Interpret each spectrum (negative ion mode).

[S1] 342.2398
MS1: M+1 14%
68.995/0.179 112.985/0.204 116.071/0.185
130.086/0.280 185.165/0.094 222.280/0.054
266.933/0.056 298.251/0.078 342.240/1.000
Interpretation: C17H32N3O4-; most likely C17H33N3O4 as [M-H]-. No structure assigned. (p = 0.90). Observed at 2.0 min. Energy setting: 57.
Annotated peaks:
- m/z 342.240 precursor
- m/z 298.251 C16H32N3O2- (CO2 lost)
- m/z 185.165 C10H21N2O-
- m/z 130.086 C6H12NO2-
- m/z 116.071 C5H10NO2-

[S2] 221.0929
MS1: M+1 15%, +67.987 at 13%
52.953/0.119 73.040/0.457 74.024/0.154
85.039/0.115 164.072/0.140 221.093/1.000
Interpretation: Glycyl-phenylalanine, NCC(=O)NC(Cc1ccccc1)C(=O)O or a close isomer (C11H14N2O3, [M-H]-). Likely class: Carboxylic acids and derivatives. (p = 0.94). Observed at 2.5 min. Energy setting: 57.
Annotated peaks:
- m/z 221.093 precursor
- m/z 164.072 C9H10NO2- (C2H3NO lost)
- m/z 85.039 C3H5N2O-
- m/z 74.024 C2H4NO2-
- m/z 73.040 C2H5N2O-
Structure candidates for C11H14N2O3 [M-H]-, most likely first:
- Glycyl-phenylalanine, NCC(=O)NC(Cc1ccccc1)C(=O)O 0.94
- none of these 0.06

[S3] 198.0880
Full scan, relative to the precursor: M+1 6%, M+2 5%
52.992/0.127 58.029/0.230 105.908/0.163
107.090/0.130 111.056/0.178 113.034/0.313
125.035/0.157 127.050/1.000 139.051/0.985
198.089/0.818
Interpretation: Ion formula C8H12N3O3-; adduct and structure open. Likely class: Carboxylic acids and derivatives. (p = 1.00). Observed at 1.7 min. Energy setting: 57.
Annotated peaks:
- m/z 198.089 precursor
- m/z 139.051 C6H7N2O2- (C2H5NO lost)
- m/z 127.050 C5H7N2O2- (C3H5NO lost)
- m/z 125.035 C5H5N2O2- (C3H7NO lost)
- m/z 113.034 C4H5N2O2- (C4H7NO lost)
- m/z 111.056 C5H7N2O- (C3H5NO2 lost)
- m/z 58.029 C2H4NO-

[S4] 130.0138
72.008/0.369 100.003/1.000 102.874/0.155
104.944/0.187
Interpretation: C4H4NO4-; most likely C4H5NO4 as [M-H]-. No structure assigned. (p = 0.96). Observed at 2.4 min. Energy setting: 57.
Annotated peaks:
- m/z 100.003 C3H2NO3- (CH2O lost)
- m/z 72.008 C2H2NO2- (C2H2O2 lost)
Structure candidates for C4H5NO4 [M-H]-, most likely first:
- 2-oxo-1,3-oxazolidine-4-carboxylic acid, O=C1NC(C(=O)O)CO1 0.13
- none of these 0.87

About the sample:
Mass spectrometer: Thermo Q Exactive HF hybrid Orbitrap
Preparation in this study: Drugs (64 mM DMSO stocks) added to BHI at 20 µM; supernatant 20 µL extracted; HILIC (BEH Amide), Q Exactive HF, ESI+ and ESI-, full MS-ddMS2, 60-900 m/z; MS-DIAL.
Treatment: vehicle (DMSO)
Material: bacterial growth medium
Dose: 20 µM
Medium: Brain Heart Infusion
Run type: medium control
Title: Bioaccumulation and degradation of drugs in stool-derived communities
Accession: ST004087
